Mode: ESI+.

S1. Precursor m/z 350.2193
Dominant (> 30 %) | 135.1181 [C10H15+] 107.0845 [C8H11+] 93.0694 [C7H9+] 95.0845 [C7H11+]
Intermediate (10–30 %) | 136.1201 105.0686 [C8H9+] 95.0505 [C6H7O+] 153.1328 108.0908
Minor (≤ 10 %) | 105.0437 127.0382 [C6H7O3+] 145.0509 [C6H9O4+] 210.9708 149.1324 [C11H17+] 92.0572 85.0260 119.0603 152.9728 147.1209 119.0833 144.0375 81.0706 222.9726 237.0121 175.1105 203.1369 159.0009 106.9643
Best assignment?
Likely formula C16H28O7 ([M+NH4]+, ion C16H32NO7+). Class: Prenol lipids. Confidence 0.95. Eluted at 2.1 min.
Structure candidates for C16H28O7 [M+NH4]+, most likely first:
0.05 CC(C)C1(OC2OC(CO)C(O)C(O)C2O)CC=C(CO)CC1
0.05 CC(C)=CCC(O)C(C)=CCOC1OC(CO)C(O)C(O)C1O
0.90 something else

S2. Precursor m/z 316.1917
Dominant (> 30 %) | 298.1802 [C19H24NO2+] 270.1858 [C18H24NO+] 242.1553 [C16H20NO+]
Intermediate (10–30 %) | 299.1812 230.1548 [C15H20NO+] 316.1956 213.1241 227.1336 243.1637 271.1894
Minor (≤ 10 %) | 255.1644 105.0699 [C8H9+] 144.0791 [C10H10N+] 198.1215 148.0771 [C9H10NO+] 226.1256 172.1147 136.0779 186.1296 [C13H16N+] 129.0707 [C10H9+] 184.1160 185.1294 91.0563 143.0858 [C11H11+] 79.0252 214.1270 200.1113 95.0866 [C7H11+]
Annotation?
Likely formula C19H25NO3 ([M+H]+, ion C19H26NO3+). Confidence 0.90. Eluted at 3.4 min.
Structure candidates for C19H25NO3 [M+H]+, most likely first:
0.16 Mitiglinide, O=C(O)C(CC(=O)N1CC2CCCCC2C1)Cc1ccccc1
0.84 something else

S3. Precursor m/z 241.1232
Dominant (> 30 %) | 165.0716 [C13H9+] 241.1237 [precursor] 166.0759 105.0708 [C8H9+] 129.0703 [C10H9+] 128.0624 115.0539 [C9H7+]
Intermediate (10–30 %) | 179.0845 [C14H11+] 181.1047 155.0847 [C12H11+] 141.0689 [C11H9+] 152.0619 153.0718 [C12H9+] 183.0826 [C13H11O+] 103.0552 [C8H7+] 105.0455 79.0522 131.0480 [C9H7O+] 91.0565 199.1167 178.0788
Minor (≤ 10 %) | 223.1151 213.1266 [C15H17O+] 207.0809 [C15H11O+] 212.0888 142.0779 155.0593 185.0974 [C13H13O+]
Annotation?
The ion is C16H17O2+. Confidence 0.98. Eluted at 3.9 min.

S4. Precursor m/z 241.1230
Dominant (> 30 %) | 165.0707 [C13H9+]
Intermediate (10–30 %) | 153.0703 [C12H9+] 105.0707 [C8H9+] 115.0533 [C9H7+] 129.0677 133.0645 [C9H9O+] 141.0725 183.0788 [C13H11O+] 166.0732 139.0516 167.0904
Minor (≤ 10 %) | 155.0842 [C12H11+] 178.0820 154.0816 181.1008 [C14H13+] 127.0425 199.1115 [C14H15O+] 128.0517 165.0391 226.1062 149.0627 103.0546 [C8H7+] 105.0358 132.0539 213.1250 [C15H17O+] 210.0695 180.0954 152.0585
What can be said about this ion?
The ion is C16H17O2+. Confidence 0.92. Eluted at 3.9 min.

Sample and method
Acquired on: Maxis II HD Bruker q-TOF
This injection: run type: standard; material: 4-hydroxybenzaldehyde
Project: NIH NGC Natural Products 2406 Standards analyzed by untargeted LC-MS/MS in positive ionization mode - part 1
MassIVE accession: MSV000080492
